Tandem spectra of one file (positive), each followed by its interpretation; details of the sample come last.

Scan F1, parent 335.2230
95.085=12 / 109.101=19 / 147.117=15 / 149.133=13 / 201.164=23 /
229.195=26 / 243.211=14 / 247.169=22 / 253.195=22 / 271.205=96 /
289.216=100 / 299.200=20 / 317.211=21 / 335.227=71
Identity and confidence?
Composition C20H31O4+; not identified further. Estimated probability 1.00. Eluted at 4.1 min.
Peak assignments: 95.085 C7H11+; 109.101 C8H13+; 147.117 C11H15+ (C9H16O4 lost); 149.133 C11H17+ (C9H14O4 lost); 201.164 C15H21+ (C5H10O4 lost); 229.195 C17H25+ (C3H6O4 lost); 243.211 C18H27+ (C2H4O4 lost); 247.169 C16H23O2+ (C4H8O2 lost); 253.195 C19H25+ (CH6O4 lost); 271.205 C19H27O+ (CH2O2 + H2O lost); 289.216 C19H29O2+ (CH2O2 lost); 299.200 C20H27O2+ (2 H2O lost); 317.211 C20H29O3+ (H2O lost)

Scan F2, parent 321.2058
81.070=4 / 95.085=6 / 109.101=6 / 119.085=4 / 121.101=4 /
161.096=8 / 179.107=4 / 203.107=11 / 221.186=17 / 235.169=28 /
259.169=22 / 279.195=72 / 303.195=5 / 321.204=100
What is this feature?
C19H29O4+; most likely C19H28O4 as [M+H]+. No structure assigned. Estimated probability 0.92. Eluted at 4.6 min.
Peak assignments: 81.070 C6H9+; 95.085 C7H11+; 109.101 C8H13+; 119.085 C9H11+; 121.101 C9H13+; 161.096 C11H13O+ (C8H16O3 lost); 179.107 C11H15O2+ (C8H14O2 lost); 203.107 C13H15O2+ (C6H14O2 lost); 235.169 C15H23O2+ (C4H6O2 lost); 259.169 C17H23O2+ (C2H6O2 lost); 279.195 C17H27O3+ (C2H2O lost); 303.195 C19H27O3+ (H2O lost); 321.204 precursor

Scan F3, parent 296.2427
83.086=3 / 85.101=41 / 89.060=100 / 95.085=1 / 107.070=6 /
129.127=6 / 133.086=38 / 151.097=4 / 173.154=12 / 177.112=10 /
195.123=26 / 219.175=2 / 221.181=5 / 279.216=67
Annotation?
C14H34NO5+; most likely C14H30O5 as [M+NH4]+. No structure assigned. Likely class: Organooxygen compounds. Estimated probability 0.98. Eluted at 3.9 min.
Ranked candidates for C14H30O5 [M+NH4]+: 2-[2-[2-[2-(4-methylpentoxy)ethoxy]ethoxy]ethoxy]ethanol, CC(C)CCCOCCOCCOCCOCCO 0.12; 2-[2-[2-[2-(3-methylpentoxy)ethoxy]ethoxy]ethoxy]ethanol, CCC(C)CCOCCOCCOCCOCCO 0.05; 2-[2-[2-(2-hexoxyethoxy)ethoxy]ethoxy]ethanol, CCCCCCOCCOCCOCCOCCO (in silico) 0.04; none of these 0.79
Peak assignments: 85.101 C6H13+; 89.060 C4H9O2+; 107.070 C4H11O3+ (C10H23NO2 lost); 129.127 C8H17O+ (C6H17NO4 lost); 133.086 C6H13O3+ (C8H21NO2 lost); 151.097 C6H15O4+ (C8H19NO lost); 195.123 C8H19O5+ (C6H15N lost); 279.216 C14H31O5+ (NH3 lost)

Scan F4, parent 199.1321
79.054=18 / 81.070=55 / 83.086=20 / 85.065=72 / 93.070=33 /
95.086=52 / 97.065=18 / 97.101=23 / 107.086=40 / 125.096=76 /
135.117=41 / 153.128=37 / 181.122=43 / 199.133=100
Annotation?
Composition C11H19O3+; not identified further. Estimated probability 1.00. Eluted at 4.6 min.
Peak assignments: 79.054 C6H7+ (C5H12O3 lost); 81.070 C6H9+ (C5H10O3 lost); 83.086 C6H11+ (C5H8O3 lost); 85.065 C5H9O+ (C6H10O2 lost); 93.070 C7H9+ (C4H10O3 lost); 95.086 C7H11+ (C4H8O3 lost); 97.065 C6H9O+ (C5H10O2 lost); 97.101 C7H13+ (C4H6O3 lost); 107.086 C8H11+ (C3H8O3 lost); 125.096 C8H13O+ (C3H6O2 lost); 135.117 C10H15+ (CH2O2 + H2O lost); 153.128 C10H17O+ (CH2O2 lost); 181.122 C11H17O2+ (H2O lost); 199.133 precursor

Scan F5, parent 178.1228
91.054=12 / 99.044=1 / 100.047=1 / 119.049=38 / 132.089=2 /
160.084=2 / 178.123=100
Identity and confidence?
Composition C11H16NO+; not identified further. Estimated probability 0.99. Eluted at 3.3 min.
Peak assignments: 91.054 C7H7+ (C4H9NO lost); 119.049 C8H7O+ (C3H9N lost); 178.123 precursor

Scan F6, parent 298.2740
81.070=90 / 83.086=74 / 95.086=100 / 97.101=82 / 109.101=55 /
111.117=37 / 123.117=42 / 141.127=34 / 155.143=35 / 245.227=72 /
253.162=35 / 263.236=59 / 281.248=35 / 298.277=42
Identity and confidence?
Composition C18H36NO2+; not identified further. Likely class: Fatty Acyls. Estimated probability 1.00. Eluted at 4.7 min.
Peak assignments: 81.070 C6H9+; 83.086 C6H11+; 95.086 C7H11+; 97.101 C7H13+; 109.101 C8H13+ (C10H23NO2 lost); 111.117 C8H15+ (C10H21NO2 lost); 123.117 C9H15+ (C9H21NO2 lost); 141.127 C9H17O+ (C9H19NO lost); 155.143 C10H19O+ (C8H17NO lost); 245.227 C18H29+ (2 H2O + NH3 lost); 263.236 C18H31O+ (H2O + NH3 lost); 281.248 C18H33O2+ (NH3 lost); 298.277 precursor

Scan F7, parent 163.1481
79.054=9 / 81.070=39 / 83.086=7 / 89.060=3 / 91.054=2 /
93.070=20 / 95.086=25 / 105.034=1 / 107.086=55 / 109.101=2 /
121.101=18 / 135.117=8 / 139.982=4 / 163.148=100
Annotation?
Composition C12H19+; not identified further. Estimated probability 1.00. Eluted at 3.4 min.
Peak assignments: 79.054 C6H7+ (C6H12 lost); 81.070 C6H9+ (C6H10 lost); 83.086 C6H11+ (C6H8 lost); 91.054 C7H7+ (C5H12 lost); 93.070 C7H9+ (C5H10 lost); 95.086 C7H11+ (C5H8 lost); 107.086 C8H11+ (C4H8 lost); 121.101 C9H13+ (C3H6 lost); 135.117 C10H15+ (C2H4 lost); 163.148 precursor

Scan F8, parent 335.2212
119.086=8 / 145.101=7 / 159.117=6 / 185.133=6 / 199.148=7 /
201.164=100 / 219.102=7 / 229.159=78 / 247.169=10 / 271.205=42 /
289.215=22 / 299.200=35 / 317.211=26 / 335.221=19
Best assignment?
Composition C20H31O4+; not identified further. Estimated probability 1.00. Eluted at 4.4 min.
Peak assignments: 119.086 C9H11+; 145.101 C11H13+ (C9H18O4 lost); 159.117 C12H15+ (C8H16O4 lost); 185.133 C14H17+ (C6H14O4 lost); 199.148 C15H19+ (C5H12O4 lost); 201.164 C15H21+ (C5H10O4 lost); 219.102 C13H15O3+ (C7H16O lost); 229.159 C16H21O+ (C4H10O3 lost); 247.169 C16H23O2+ (C4H8O2 lost); 271.205 C19H27O+ (CH2O2 + H2O lost); 289.215 C19H29O2+ (CH2O2 lost); 299.200 C20H27O2+ (2 H2O lost); 317.211 C20H29O3+ (H2O lost); 335.221 precursor

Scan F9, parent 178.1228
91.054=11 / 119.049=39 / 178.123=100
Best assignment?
Composition C11H16NO+; not identified further. Estimated probability 1.00. Eluted at 3.5 min.
Peak assignments: 91.054 C7H7+ (C4H9NO lost); 119.049 C8H7O+ (C3H9N lost); 178.123 precursor

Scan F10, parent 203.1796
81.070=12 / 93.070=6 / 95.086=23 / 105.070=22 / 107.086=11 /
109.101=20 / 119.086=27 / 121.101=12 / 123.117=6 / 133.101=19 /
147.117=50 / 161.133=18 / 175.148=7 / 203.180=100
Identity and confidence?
Composition C15H23+; not identified further. Estimated probability 1.00. Eluted at 3.2 min.
Peak assignments: 81.070 C6H9+ (C9H14 lost); 93.070 C7H9+ (C8H14 lost); 95.086 C7H11+ (C8H12 lost); 105.070 C8H9+ (C7H14 lost); 107.086 C8H11+ (C7H12 lost); 109.101 C8H13+ (C7H10 lost); 119.086 C9H11+ (C6H12 lost); 121.101 C9H13+ (C6H10 lost); 123.117 C9H15+ (C6H8 lost); 133.101 C10H13+ (C5H10 lost); 147.117 C11H15+ (C4H8 lost); 161.133 C12H17+ (C3H6 lost); 175.148 C13H19+ (C2H4 lost); 203.180 precursor

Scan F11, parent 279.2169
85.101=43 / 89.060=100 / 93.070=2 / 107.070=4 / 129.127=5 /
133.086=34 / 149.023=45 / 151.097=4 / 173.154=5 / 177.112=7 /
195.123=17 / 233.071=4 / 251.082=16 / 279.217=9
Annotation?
C14H31O5+; most likely C14H30O5 as [M+H]+. No structure assigned. Likely class: Organooxygen compounds. Estimated probability 0.96. Eluted at 3.9 min.
Ranked candidates for C14H30O5 [M+H]+: 2-[2-[2-(2-hexoxyethoxy)ethoxy]ethoxy]ethanol, CCCCCCOCCOCCOCCOCCO (in silico) 0.12; 2-[2-[2-[2-(4-methylpentoxy)ethoxy]ethoxy]ethoxy]ethanol, CC(C)CCCOCCOCCOCCOCCO 0.10; 2-[2-[2-[2-(3-methylpentoxy)ethoxy]ethoxy]ethoxy]ethanol, CCC(C)CCOCCOCCOCCOCCO 0.05; none of these 0.73
Peak assignments: 85.101 C6H13+ (C8H18O5 lost); 89.060 C4H9O2+ (C10H22O3 lost); 129.127 C8H17O+ (C6H14O4 lost); 133.086 C6H13O3+ (C8H18O2 lost); 173.154 C10H21O2+ (C4H10O3 lost); 177.112 C8H17O4+ (C6H14O lost); 195.123 C8H19O5+ (C6H12 lost); 279.217 precursor

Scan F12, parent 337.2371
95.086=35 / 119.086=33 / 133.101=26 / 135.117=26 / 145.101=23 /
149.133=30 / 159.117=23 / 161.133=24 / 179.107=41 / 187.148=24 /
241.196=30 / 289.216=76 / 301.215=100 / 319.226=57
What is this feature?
Composition C20H33O4+; not identified further. Estimated probability 1.00. Eluted at 3.3 min.
Peak assignments: 95.086 C7H11+; 119.086 C9H11+; 133.101 C10H13+; 135.117 C10H15+; 145.101 C11H13+ (C9H20O4 lost); 149.133 C11H17+ (C9H16O4 lost); 159.117 C12H15+ (C8H18O4 lost); 161.133 C12H17+ (C8H16O4 lost); 179.107 C11H15O2+ (C9H18O2 lost); 187.148 C14H19+ (C6H14O4 lost); 241.196 C18H25+ (C2H8O4 lost); 289.216 C19H29O2+ (CH4O2 lost); 301.215 C20H29O2+ (2 H2O lost); 319.226 C20H31O3+ (H2O lost)

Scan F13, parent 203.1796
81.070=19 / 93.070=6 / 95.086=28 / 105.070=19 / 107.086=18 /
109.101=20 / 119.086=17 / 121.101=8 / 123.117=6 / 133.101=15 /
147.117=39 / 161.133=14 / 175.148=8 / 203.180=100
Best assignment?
Composition C15H23+; not identified further. Estimated probability 1.00. Eluted at 3.6 min.
Peak assignments: 81.070 C6H9+ (C9H14 lost); 93.070 C7H9+ (C8H14 lost); 95.086 C7H11+ (C8H12 lost); 105.070 C8H9+ (C7H14 lost); 107.086 C8H11+ (C7H12 lost); 109.101 C8H13+ (C7H10 lost); 119.086 C9H11+ (C6H12 lost); 121.101 C9H13+ (C6H10 lost); 123.117 C9H15+ (C6H8 lost); 133.101 C10H13+ (C5H10 lost); 147.117 C11H15+ (C4H8 lost); 161.133 C12H17+ (C3H6 lost); 175.148 C13H19+ (C2H4 lost); 203.180 precursor

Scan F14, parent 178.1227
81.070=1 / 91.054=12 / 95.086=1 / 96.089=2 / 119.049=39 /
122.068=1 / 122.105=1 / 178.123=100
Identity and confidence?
Composition C11H16NO+; not identified further. Estimated probability 1.00. Eluted at 4.0 min.
Peak assignments: 91.054 C7H7+ (C4H9NO lost); 119.049 C8H7O+ (C3H9N lost); 178.123 precursor

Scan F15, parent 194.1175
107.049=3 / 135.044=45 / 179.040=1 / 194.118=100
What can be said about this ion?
Composition C11H16NO2+; not identified further. Estimated probability 0.98. Eluted at 4.2 min.
Peak assignments: 107.049 C7H7O+ (C4H9NO lost); 135.044 C8H7O2+ (C3H9N lost); 194.118 precursor

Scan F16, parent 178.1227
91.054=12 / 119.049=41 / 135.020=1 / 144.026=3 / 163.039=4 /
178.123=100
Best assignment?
Composition C11H16NO+; not identified further. Estimated probability 1.00. Eluted at 3.4 min.
Peak assignments: 91.054 C7H7+ (C4H9NO lost); 119.049 C8H7O+ (C3H9N lost); 178.123 precursor

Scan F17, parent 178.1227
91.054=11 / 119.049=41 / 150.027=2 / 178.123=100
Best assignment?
Composition C11H16NO+; not identified further. Estimated probability 0.99. Eluted at 4.3 min.
Peak assignments: 91.054 C7H7+ (C4H9NO lost); 119.049 C8H7O+ (C3H9N lost); 178.123 precursor

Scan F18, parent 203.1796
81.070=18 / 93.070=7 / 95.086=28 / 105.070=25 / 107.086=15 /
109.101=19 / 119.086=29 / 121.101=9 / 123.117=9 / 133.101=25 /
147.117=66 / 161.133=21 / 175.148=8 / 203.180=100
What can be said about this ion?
Composition C15H23+; not identified further. Estimated probability 1.00. Eluted at 4.3 min.
Peak assignments: 81.070 C6H9+ (C9H14 lost); 93.070 C7H9+ (C8H14 lost); 95.086 C7H11+ (C8H12 lost); 105.070 C8H9+ (C7H14 lost); 107.086 C8H11+ (C7H12 lost); 109.101 C8H13+ (C7H10 lost); 119.086 C9H11+ (C6H12 lost); 121.101 C9H13+ (C6H10 lost); 123.117 C9H15+ (C6H8 lost); 133.101 C10H13+ (C5H10 lost); 147.117 C11H15+ (C4H8 lost); 161.133 C12H17+ (C3H6 lost); 175.148 C13H19+ (C2H4 lost); 203.180 precursor

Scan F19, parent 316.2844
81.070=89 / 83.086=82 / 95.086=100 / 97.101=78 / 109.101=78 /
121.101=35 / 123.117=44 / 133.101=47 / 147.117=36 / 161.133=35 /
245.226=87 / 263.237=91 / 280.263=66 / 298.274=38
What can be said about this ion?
Composition C18H38NO3+; not identified further. Estimated probability 1.00. Eluted at 4.6 min.
Peak assignments: 81.070 C6H9+; 83.086 C6H11+; 95.086 C7H11+; 97.101 C7H13+; 109.101 C8H13+; 121.101 C9H13+ (C9H25NO3 lost); 123.117 C9H15+ (C9H23NO3 lost); 133.101 C10H13+ (C8H25NO3 lost); 147.117 C11H15+ (C7H23NO3 lost); 161.133 C12H17+ (C6H21NO3 lost); 245.226 C18H29+ (H9NO3 lost); 263.237 C18H31O+ (2 H2O + NH3 lost); 280.263 C18H34NO+ (2 H2O lost); 298.274 C18H36NO2+ (H2O lost)

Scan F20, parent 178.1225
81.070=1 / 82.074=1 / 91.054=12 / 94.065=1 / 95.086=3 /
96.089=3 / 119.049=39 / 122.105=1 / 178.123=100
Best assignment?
Composition C11H16NO+; not identified further. Estimated probability 0.98. Eluted at 3.9 min.
Peak assignments: 91.054 C7H7+ (C4H9NO lost); 95.086 C7H11+ (C4H5NO lost); 119.049 C8H7O+ (C3H9N lost); 178.123 precursor

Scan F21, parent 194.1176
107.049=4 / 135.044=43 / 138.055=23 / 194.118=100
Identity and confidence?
C11H16NO2+; most likely C11H15NO2 as [M+H]+. No structure assigned. Estimated probability 0.98. Eluted at 3.4 min.
Ranked candidates for C11H15NO2 [M+H]+: Isobutamben, CC(C)COC(=O)c1ccc(N)cc1 0.30; none of these 0.70
Peak assignments: 107.049 C7H7O+ (C4H9NO lost); 135.044 C8H7O2+ (C3H9N lost); 138.055 C7H8NO2+ (C4H8 lost); 194.118 precursor

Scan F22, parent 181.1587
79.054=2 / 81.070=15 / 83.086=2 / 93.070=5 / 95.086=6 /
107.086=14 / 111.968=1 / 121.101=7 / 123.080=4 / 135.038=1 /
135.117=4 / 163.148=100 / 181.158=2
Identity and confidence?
Composition C12H21O+; not identified further. Estimated probability 1.00. Eluted at 3.4 min.
Peak assignments: 81.070 C6H9+ (C6H12O lost); 93.070 C7H9+ (C5H12O lost); 95.086 C7H11+ (C5H10O lost); 107.086 C8H11+ (C4H10O lost); 121.101 C9H13+ (C3H8O lost); 123.080 C8H11O+ (C4H10 lost); 163.148 C12H19+ (H2O lost); 181.158 precursor

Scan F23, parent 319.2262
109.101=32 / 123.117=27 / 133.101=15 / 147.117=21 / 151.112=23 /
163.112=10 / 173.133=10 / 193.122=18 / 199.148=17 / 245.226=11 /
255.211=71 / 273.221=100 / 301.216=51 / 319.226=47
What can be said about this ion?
Composition C20H31O3+; not identified further. Likely class: Prenol lipids. Estimated probability 1.00. Eluted at 4.4 min.
Peak assignments: 109.101 C8H13+; 123.117 C9H15+ (C11H16O3 lost); 133.101 C10H13+ (C10H18O3 lost); 147.117 C11H15+ (C9H16O3 lost); 151.112 C10H15O+ (C10H16O2 lost); 163.112 C11H15O+ (C9H16O2 lost); 173.133 C13H17+ (C7H14O3 lost); 193.122 C12H17O2+ (C8H14O lost); 199.148 C15H19+ (C5H12O3 lost); 245.226 C18H29+ (C2H2O3 lost); 255.211 C19H27+ (CH2O2 + H2O lost); 273.221 C19H29O+ (CH2O2 lost); 301.216 C20H29O2+ (H2O lost); 319.226 precursor

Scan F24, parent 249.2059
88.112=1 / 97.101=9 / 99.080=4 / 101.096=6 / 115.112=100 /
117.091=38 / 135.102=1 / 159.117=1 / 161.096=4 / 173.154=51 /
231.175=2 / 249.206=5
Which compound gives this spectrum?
C13H29O4+; most likely C13H28O4 as [M+H]+. No structure assigned. Likely class: Organooxygen compounds. Estimated probability 0.98. Eluted at 4.0 min.
Ranked candidates for C13H28O4 [M+H]+: Tri(propylene glycol) butyl ether, CCCCOCC(C)OCC(C)OCC(C)O 0.30; 2-[2-(2-butoxypropoxy)propoxy]propan-1-ol, CCCCOC(C)COC(C)COC(C)CO 0.08; 1-[1-(2-butoxypropoxy)propan-2-yloxy]propan-2-ol, CCCCOC(C)COCC(C)OCC(C)O 0.04; none of these 0.58
Peak assignments: 97.101 C7H13+ (C6H16O4 lost); 101.096 C6H13O+ (C7H16O3 lost); 115.112 C7H15O+ (C6H14O3 lost); 117.091 C6H13O2+ (C7H16O2 lost); 173.154 C10H21O2+ (C3H8O2 lost); 249.206 precursor

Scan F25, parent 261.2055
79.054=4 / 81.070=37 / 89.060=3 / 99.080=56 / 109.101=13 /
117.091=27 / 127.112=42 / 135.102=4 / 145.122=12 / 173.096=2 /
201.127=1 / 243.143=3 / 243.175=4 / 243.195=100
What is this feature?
C14H29O4+; most likely C14H28O4 as [M+H]+. No structure assigned. Likely class: Fatty Acyls. Estimated probability 1.00. Eluted at 4.7 min.
Peak assignments: 79.054 C6H7+ (C8H22O4 lost); 81.070 C6H9+ (C8H20O4 lost); 99.080 C6H11O+ (C8H18O3 lost); 109.101 C8H13+ (C6H16O4 lost); 117.091 C6H13O2+ (C8H16O2 lost); 127.112 C8H15O+ (C6H14O3 lost); 145.122 C8H17O2+ (C6H12O2 lost); 243.195 C14H27O3+ (H2O lost)

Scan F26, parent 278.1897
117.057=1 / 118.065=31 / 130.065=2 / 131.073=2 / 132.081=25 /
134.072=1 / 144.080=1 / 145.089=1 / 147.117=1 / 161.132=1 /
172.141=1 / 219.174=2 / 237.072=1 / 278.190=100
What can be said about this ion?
Composition C20H24N+; not identified further. Estimated probability 0.99. Eluted at 4.2 min.
Peak assignments: 118.065 C8H8N+ (C12H16 lost); 130.065 C9H8N+ (C11H16 lost); 132.081 C9H10N+ (C11H14 lost); 278.190 precursor

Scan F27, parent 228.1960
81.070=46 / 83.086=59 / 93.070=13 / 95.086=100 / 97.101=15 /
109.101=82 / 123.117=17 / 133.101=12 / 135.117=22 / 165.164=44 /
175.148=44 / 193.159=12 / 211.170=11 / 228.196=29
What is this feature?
Composition C13H26NO2+; not identified further. Likely class: Fatty Acyls. Estimated probability 1.00. Eluted at 3.8 min.
Peak assignments: 81.070 C6H9+ (C7H17NO2 lost); 83.086 C6H11+ (C7H15NO2 lost); 93.070 C7H9+ (C6H17NO2 lost); 95.086 C7H11+ (C6H15NO2 lost); 97.101 C7H13+ (C6H13NO2 lost); 109.101 C8H13+ (C5H13NO2 lost); 123.117 C9H15+ (C4H11NO2 lost); 133.101 C10H13+ (C3H13NO2 lost); 135.117 C10H15+ (C3H11NO2 lost); 165.164 C12H21+ (CH5NO2 lost); 175.148 C13H19+ (2 H2O + NH3 lost); 193.159 C13H21O+ (H2O + NH3 lost); 211.170 C13H23O2+ (NH3 lost); 228.196 precursor

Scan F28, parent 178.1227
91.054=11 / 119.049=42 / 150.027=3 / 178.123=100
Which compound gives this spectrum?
Composition C11H16NO+; not identified further. Estimated probability 1.00. Eluted at 4.4 min.
Ranked candidates for C11H16NO [M]+: trimethyl(phenacyl)azanium, C[N+](C)(C)CC(=O)c1ccccc1 0.31; none of these 0.69
Peak assignments: 91.054 C7H7+ (C4H9NO lost); 119.049 C8H7O+ (C3H9N lost); 178.123 precursor

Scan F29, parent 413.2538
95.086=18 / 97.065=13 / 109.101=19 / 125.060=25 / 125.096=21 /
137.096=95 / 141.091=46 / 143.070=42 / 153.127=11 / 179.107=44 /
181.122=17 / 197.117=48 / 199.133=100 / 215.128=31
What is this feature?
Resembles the [M+H]+ spectrum of 2-[5-[2-[2-[5-(2-oxopropyl)oxolan-2-yl]propanoyloxy]butyl]oxolan-2-yl]propanoic acid (CCC(CC1CCC(C(C)C(=O)O)O1)OC(=O)C(C)C1CCC(CC(C)=O)O1, m/z 399.2377); the precursor differs by +CH2. That gives C22H36O7 ([M+H]+). Most simply one more CH2 (methylated form or homolog), position undetermined. The link is tentative. Eluted at 4.7 min.
Peak assignments: 95.086 C7H11+; 97.065 C6H9O+; 109.101 C8H13+; 125.060 C7H9O2+; 125.096 C8H13O+; 137.096 C9H13O+; 141.091 C8H13O2+; 143.070 C7H11O3+; 153.127 C10H17O+; 179.107 C11H15O2+; 181.122 C11H17O2+; 197.117 C11H17O3+; 199.133 C11H19O3+; 215.128 C11H19O4+ (C11H18O3 lost)

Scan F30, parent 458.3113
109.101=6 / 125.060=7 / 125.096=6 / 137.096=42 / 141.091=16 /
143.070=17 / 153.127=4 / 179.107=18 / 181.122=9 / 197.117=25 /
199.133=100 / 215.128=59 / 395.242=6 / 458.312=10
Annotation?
C24H44NO7+; most likely C24H40O7 as [M+NH4]+. No structure assigned. Estimated probability 0.93. Eluted at 4.7 min.
Ranked candidates for C24H40O7 [M+NH4]+: CCOC(=O)C(C)C1CCC(CC(CC)OC(=O)C(C)C2CCC(CC(=O)CC)O2)O1 (in silico) 0.13; none of these 0.87
Peak assignments: 109.101 C8H13+; 125.060 C7H9O2+; 125.096 C8H13O+; 137.096 C9H13O+; 141.091 C8H13O2+; 143.070 C7H11O3+; 153.127 C10H17O+; 179.107 C11H15O2+; 181.122 C11H17O2+; 197.117 C11H17O3+; 199.133 C11H19O3+; 215.128 C11H19O4+; 395.242 C22H35O6+ (C2H9NO lost); 458.312 precursor

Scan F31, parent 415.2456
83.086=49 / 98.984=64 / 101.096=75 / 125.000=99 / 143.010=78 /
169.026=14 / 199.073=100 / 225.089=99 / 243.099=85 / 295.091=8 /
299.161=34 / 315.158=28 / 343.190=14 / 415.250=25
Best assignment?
Level 3: C18H39O8P | [M+H]+ | CCCCOCCOP(=O)(OCCOCCCC)OCCOCCC(C)O or isomer. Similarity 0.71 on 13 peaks. Eluted at 4.4 min.
Peak assignments: 83.086 C6H11+; 98.984 H4O4P+; 101.096 C6H13O+; 125.000 C2H6O4P+; 143.010 C2H8O5P+; 169.026 C4H10O5P+; 199.073 C6H16O5P+; 225.089 C8H18O5P+ (C10H22O3 lost); 243.099 C8H20O6P+ (C10H20O2 lost); 299.161 C12H28O6P+ (C6H12O2 lost); 315.158 C12H28O7P+ (C6H12O lost); 343.190 C14H32O7P+ (C4H8O lost); 415.250 precursor

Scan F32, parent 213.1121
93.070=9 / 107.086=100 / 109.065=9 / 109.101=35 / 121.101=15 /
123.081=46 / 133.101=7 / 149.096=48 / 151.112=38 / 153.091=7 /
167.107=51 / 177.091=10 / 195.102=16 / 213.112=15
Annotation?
Composition C11H17O4+; not identified further. Estimated probability 1.00. Eluted at 3.3 min.
Peak assignments: 93.070 C7H9+ (C4H8O4 lost); 107.086 C8H11+ (C3H6O4 lost); 109.065 C7H9O+ (C4H8O3 lost); 109.101 C8H13+ (C3H4O4 lost); 121.101 C9H13+ (C2H4O4 lost); 123.081 C8H11O+ (C3H6O3 lost); 133.101 C10H13+ (CH4O4 lost); 149.096 C10H13O+ (CH2O2 + H2O lost); 151.112 C10H15O+ (CH2O3 lost); 153.091 C9H13O2+ (C2H4O2 lost); 167.107 C10H15O2+ (CH2O2 lost); 177.091 C11H13O2+ (2 H2O lost); 195.102 C11H15O3+ (H2O lost); 213.112 precursor

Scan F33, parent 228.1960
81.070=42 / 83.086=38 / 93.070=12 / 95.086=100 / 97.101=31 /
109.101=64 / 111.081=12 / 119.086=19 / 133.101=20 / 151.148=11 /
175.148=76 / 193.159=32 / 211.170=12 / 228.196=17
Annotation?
Composition C13H26NO2+; not identified further. Likely class: Fatty Acyls. Estimated probability 1.00. Eluted at 4.0 min.
Peak assignments: 81.070 C6H9+ (C7H17NO2 lost); 83.086 C6H11+ (C7H15NO2 lost); 93.070 C7H9+ (C6H17NO2 lost); 95.086 C7H11+ (C6H15NO2 lost); 97.101 C7H13+ (C6H13NO2 lost); 109.101 C8H13+ (C5H13NO2 lost); 111.081 C7H11O+ (C6H15NO lost); 119.086 C9H11+ (C4H15NO2 lost); 133.101 C10H13+ (C3H13NO2 lost); 151.148 C11H19+ (C2H7NO2 lost); 175.148 C13H19+ (2 H2O + NH3 lost); 193.159 C13H21O+ (H2O + NH3 lost); 211.170 C13H23O2+ (NH3 lost); 228.196 precursor

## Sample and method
Sample origin: Amycolatopsis
Acquired on: Q-Exactive
Study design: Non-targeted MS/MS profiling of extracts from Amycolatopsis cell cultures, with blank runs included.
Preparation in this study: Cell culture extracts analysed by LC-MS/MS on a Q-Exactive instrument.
Method: Q-Exactive LC-MS/MS
Material: cell culture extract
Project: Amycolatopsis Extracts
Keywords: Amycolatopsis, LC-MS/MS, extracts
MassIVE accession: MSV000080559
